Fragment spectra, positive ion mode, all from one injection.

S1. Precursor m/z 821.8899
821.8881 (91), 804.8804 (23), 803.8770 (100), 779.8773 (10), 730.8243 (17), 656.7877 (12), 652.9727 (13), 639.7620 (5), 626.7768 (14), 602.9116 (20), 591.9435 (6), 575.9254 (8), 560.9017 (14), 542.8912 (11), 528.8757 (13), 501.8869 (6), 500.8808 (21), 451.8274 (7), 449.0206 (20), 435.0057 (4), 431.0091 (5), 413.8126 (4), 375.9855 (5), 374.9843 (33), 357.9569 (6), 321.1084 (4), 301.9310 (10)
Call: Level 3: C19H26I3N3O9 | [M+H]+ | Iohexol or isomer | CC(=O)N(CC(O)CO)c1c(I)c(C(=O)NCC(O)CO)c(I)c(C(=O)NCC(O)CO)c1I. Belongs to Benzenoids / Benzene and substituted derivatives. Retention 1.5 min.

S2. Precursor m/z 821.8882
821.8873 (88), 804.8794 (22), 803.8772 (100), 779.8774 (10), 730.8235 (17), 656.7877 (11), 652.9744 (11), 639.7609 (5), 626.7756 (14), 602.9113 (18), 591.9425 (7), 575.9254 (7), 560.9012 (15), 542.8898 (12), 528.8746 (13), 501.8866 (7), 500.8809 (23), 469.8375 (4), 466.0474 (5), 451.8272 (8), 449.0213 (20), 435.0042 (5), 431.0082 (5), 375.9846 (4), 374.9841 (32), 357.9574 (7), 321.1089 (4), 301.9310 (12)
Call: Formula C19H26I3N3O9, ion [M+H]+. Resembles Iohexol (CC(=O)N(CC(O)CO)c1c(I)c(C(=O)NCC(O)CO)c(I)c(C(=O)NCC(O)CO)c1I) but not peak for peak; possibly an isomer. Compound class: Benzene and substituted derivatives. Retention 1.5 min.

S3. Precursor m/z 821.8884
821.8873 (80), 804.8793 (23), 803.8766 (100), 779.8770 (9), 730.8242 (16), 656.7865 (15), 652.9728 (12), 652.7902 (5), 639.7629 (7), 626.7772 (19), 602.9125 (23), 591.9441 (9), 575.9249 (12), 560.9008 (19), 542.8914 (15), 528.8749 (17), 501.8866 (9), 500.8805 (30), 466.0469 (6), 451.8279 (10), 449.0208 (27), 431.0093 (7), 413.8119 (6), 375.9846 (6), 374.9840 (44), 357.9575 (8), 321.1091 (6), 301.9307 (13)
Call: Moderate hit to Iohexol, CC(=O)N(CC(O)CO)c1c(I)c(C(=O)NCC(O)CO)c(I)c(C(=O)NCC(O)CO)c1I; C19H26I3N3O9 as [M+H]+. The formula is firmer than the structure. Compound class: Benzenoids > Benzene and substituted derivatives. Retention 1.6 min.

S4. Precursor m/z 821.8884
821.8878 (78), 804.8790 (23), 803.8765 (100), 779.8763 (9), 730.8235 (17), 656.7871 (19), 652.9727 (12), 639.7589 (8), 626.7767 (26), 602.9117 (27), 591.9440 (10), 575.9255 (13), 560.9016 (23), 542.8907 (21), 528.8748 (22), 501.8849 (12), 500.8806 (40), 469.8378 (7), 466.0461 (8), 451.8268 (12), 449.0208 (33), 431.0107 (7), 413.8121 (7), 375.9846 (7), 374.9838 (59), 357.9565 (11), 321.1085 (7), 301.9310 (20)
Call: Tentative: Iohexol (C19H26I3N3O9, [M+H]+), CC(=O)N(CC(O)CO)c1c(I)c(C(=O)NCC(O)CO)c(I)c(C(=O)NCC(O)CO)c1I, or a close isomer. Compound class: Benzenoids / Benzene and substituted derivatives. Retention 1.6 min.

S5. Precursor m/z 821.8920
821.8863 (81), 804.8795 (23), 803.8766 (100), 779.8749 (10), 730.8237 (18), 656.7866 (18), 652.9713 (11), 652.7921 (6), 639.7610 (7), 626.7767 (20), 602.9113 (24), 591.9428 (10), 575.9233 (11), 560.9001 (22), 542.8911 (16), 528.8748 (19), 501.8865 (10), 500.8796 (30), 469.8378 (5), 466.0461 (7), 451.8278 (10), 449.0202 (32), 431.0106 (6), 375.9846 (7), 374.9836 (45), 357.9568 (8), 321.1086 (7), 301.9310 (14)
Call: Formula C19H26I3N3O9, ion [M+H]+. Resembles Iohexol (CC(=O)N(CC(O)CO)c1c(I)c(C(=O)NCC(O)CO)c(I)c(C(=O)NCC(O)CO)c1I) but not peak for peak; possibly an isomer. (Benzenoids > Benzene and substituted derivatives). Retention 1.6 min.

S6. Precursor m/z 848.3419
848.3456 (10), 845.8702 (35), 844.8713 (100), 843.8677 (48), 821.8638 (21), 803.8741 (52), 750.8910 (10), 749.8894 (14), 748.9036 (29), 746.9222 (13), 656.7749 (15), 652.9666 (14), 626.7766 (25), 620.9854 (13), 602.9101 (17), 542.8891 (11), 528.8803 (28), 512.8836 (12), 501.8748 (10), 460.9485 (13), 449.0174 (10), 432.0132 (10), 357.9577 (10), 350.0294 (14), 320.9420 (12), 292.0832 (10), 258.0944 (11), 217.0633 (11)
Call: Unassigned. Retention 1.7 min.

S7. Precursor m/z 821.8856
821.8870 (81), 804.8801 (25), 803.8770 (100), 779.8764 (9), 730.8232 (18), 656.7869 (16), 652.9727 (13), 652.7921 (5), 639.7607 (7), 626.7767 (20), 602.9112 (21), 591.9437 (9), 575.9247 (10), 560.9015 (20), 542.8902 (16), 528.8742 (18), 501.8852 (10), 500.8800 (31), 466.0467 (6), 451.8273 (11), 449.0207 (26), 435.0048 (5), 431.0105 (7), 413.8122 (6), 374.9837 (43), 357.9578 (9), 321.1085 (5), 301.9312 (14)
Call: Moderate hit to Iohexol, CC(=O)N(CC(O)CO)c1c(I)c(C(=O)NCC(O)CO)c(I)c(C(=O)NCC(O)CO)c1I; C19H26I3N3O9 as [M+H]+. The formula is firmer than the structure. Class: Benzene and substituted derivatives. Retention 1.7 min.

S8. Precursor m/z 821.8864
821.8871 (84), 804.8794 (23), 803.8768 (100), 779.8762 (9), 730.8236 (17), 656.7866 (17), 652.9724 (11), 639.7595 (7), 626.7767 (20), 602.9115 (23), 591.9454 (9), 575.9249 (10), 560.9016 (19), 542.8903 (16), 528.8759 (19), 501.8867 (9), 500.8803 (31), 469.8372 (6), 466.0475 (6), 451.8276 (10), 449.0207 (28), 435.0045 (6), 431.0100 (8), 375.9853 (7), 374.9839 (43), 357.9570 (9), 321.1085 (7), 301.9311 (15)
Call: Level 3: C19H26I3N3O9 | [M+H]+ | Iohexol or isomer | CC(=O)N(CC(O)CO)c1c(I)c(C(=O)NCC(O)CO)c(I)c(C(=O)NCC(O)CO)c1I. (Benzene and substituted derivatives). Retention 1.7 min.

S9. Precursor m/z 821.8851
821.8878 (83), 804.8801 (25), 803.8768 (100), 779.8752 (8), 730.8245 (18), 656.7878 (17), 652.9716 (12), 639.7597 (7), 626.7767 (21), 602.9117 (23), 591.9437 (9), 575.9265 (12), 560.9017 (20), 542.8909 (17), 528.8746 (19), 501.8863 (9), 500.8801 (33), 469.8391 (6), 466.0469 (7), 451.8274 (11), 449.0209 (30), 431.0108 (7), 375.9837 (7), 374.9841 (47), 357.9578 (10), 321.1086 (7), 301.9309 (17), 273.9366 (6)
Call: Formula C19H26I3N3O9, ion [M+H]+. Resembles Iohexol (CC(=O)N(CC(O)CO)c1c(I)c(C(=O)NCC(O)CO)c(I)c(C(=O)NCC(O)CO)c1I) but not peak for peak; possibly an isomer. Class: Benzenoids / Benzene and substituted derivatives. Retention 1.8 min.

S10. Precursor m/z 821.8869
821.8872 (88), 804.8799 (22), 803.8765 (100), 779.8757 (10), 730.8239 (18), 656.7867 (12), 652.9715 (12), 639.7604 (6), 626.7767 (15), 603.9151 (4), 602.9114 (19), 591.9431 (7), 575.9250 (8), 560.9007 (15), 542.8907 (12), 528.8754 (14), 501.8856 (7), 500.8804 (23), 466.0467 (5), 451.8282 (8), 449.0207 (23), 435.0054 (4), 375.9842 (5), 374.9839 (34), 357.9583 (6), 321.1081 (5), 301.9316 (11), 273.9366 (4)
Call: C19H26I3N3O9, [M+H]+: Iohexol or an isomer (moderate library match). CC(=O)N(CC(O)CO)c1c(I)c(C(=O)NCC(O)CO)c(I)c(C(=O)NCC(O)CO)c1I. Compound class: Benzenoids / Benzene and substituted derivatives. Retention 1.8 min.

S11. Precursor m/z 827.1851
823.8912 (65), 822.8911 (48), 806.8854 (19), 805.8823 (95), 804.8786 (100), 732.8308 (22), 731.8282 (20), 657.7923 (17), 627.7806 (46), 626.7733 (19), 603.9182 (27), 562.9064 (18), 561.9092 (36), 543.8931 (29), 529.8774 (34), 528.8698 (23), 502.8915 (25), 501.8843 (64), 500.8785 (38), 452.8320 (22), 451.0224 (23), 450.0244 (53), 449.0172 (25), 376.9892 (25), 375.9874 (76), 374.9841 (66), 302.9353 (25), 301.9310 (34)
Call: No confident match or formula. Retention 1.8 min.

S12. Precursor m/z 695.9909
695.9909 (90, C24H14BrF3N7O10+ precursor), 679.9951 (4), 678.9791 (29), 677.9805 (100, C24H12BrF3N7O9+ (loss of H2O)), 654.9772 (5), 653.9882 (14), 604.9276 (12), 568.0818 (10), 530.8905 (11), 527.0761 (11), 514.8834 (4), 500.8772 (18), 477.0125 (11), 467.0519 (6), 466.0497 (10), 450.0309 (7), 435.0031 (14), 416.9959 (18), 402.9801 (16), 388.9613 (5), 375.9891 (7), 374.9849 (15), 340.1514 (7), 285.9325 (5), 284.9317 (6), 250.0899 (5), 249.0870 (25), 232.0613 (6)
Call: C24H14BrF3N7O10+ fits the precursor and fragments; [M+H]+ of C24H13BrF3N7O10. Structure not assigned. Retention 1.9 min.

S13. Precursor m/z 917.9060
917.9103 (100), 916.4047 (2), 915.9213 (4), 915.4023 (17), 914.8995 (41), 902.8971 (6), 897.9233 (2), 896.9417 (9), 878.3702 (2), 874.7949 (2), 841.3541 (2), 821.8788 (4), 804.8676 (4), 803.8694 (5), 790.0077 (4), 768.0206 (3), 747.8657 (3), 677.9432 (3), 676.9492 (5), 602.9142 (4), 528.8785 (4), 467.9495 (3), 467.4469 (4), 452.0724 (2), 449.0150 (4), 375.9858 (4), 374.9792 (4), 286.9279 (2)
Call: No annotation. Retention 1.9 min.

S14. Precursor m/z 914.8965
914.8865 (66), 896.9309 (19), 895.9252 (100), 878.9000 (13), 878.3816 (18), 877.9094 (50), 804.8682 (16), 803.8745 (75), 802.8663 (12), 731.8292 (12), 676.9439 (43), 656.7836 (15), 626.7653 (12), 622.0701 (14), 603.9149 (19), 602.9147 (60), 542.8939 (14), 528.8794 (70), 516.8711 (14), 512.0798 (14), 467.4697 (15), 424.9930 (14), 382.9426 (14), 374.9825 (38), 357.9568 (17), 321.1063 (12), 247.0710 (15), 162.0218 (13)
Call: No annotation. Retention 1.9 min.

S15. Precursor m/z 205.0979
205.1018 (10), 189.0761 (10), 188.0702 (100, C11H10NO2+ (loss of NH3)), 170.0609 (9, C11H8NO+ (loss of H2O + NH3)), 159.0931 (6), 147.0636 (9), 146.0598 (53, C9H8NO+ (loss of C2H5NO)), 144.0788 (12), 143.0733 (5), 132.0816 (6, C9H10N+ (loss of C2H3NO2)), 118.0659 (14, C8H8N+ (loss of C3H5NO2))
Call: Tryptophan, C11H12N2O2, [M+H]+, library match (level 2). SMILES NC(Cc1c[nH]c2ccccc12)C(=O)O Ambiguous: O=C(O)CNCc1c[nH]c2ccccc12 fits too. (Organoheterocyclic compounds / Indoles and derivatives). Retention 2.0 min.

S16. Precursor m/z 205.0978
205.0970 (10, C11H13N2O2+ precursor), 189.0740 (8), 188.0704 (100, C11H10NO2+ (loss of NH3)), 159.0921 (6, C10H11N2+ (loss of CH2O2)), 146.0604 (30, C9H8NO+ (loss of C2H5NO)), 144.0809 (11, C10H10N+ (loss of CH3NO2)), 118.0651 (10, C8H8N+ (loss of C3H5NO2))
Call: [M+H]+, C11H12N2O2, NC(Cc1c[nH]c2ccccc12)C(=O)O, Tryptophan [level 2] Could also be O=C(O)CNCc1c[nH]c2ccccc12. Class: Organoheterocyclic compounds > Indoles and derivatives. Retention 2.0 min.

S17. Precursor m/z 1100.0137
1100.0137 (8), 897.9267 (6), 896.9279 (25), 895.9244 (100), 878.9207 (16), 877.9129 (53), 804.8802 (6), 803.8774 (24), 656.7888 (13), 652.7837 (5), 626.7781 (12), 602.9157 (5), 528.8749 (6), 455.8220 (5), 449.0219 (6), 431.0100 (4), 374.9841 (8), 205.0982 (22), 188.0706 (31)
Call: No annotation. Retention 2.0 min.

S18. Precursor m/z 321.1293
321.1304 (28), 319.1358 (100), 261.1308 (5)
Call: No annotation. Retention 2.4 min.

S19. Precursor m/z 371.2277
371.2275 (90, C16H35O9+ precursor), 327.2011 (6, C14H31O8+ (loss of C2H4O)), 283.1746 (8, C12H27O7+ (loss of C4H8O2)), 265.1646 (4, C12H25O6+ (loss of C4H10O3)), 239.1487 (4, C10H23O6+ (loss of C6H12O3)), 221.1388 (10, C10H21O5+ (loss of C6H14O4)), 177.1126 (53, C8H17O4+ (loss of C8H18O5)), 134.0900 (9), 133.0862 (100, C6H13O3+), 90.0630 (5), 89.0599 (99, C4H9O2+)
Call: Composition C16H35O9+; not identified further. Class: Organooxygen compounds. Estimated probability 0.99. Retention 2.7 min.

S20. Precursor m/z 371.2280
371.2277 (99, C16H35O9+ precursor), 327.2011 (7, C14H31O8+ (loss of C2H4O)), 283.1761 (6, C12H27O7+ (loss of C4H8O2)), 265.1634 (5), 221.1380 (11, C10H21O5+ (loss of C6H14O4)), 177.1126 (54, C8H17O4+ (loss of C8H18O5)), 134.0886 (6), 133.0860 (100, C6H13O3+), 89.0599 (94, C4H9O2+)
Call: Composition C16H35O9+; not identified further. Class: Organooxygen compounds. Estimated probability 0.99. Retention 2.7 min.

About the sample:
Sample origin: Homo sapiens
MS platform: maXis impact HD
Material: stool (fecal swab)
Extract: 90% ethanol-water
Method: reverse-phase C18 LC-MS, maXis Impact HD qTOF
Dataset: American Gut Phase 1 - Metabolomics
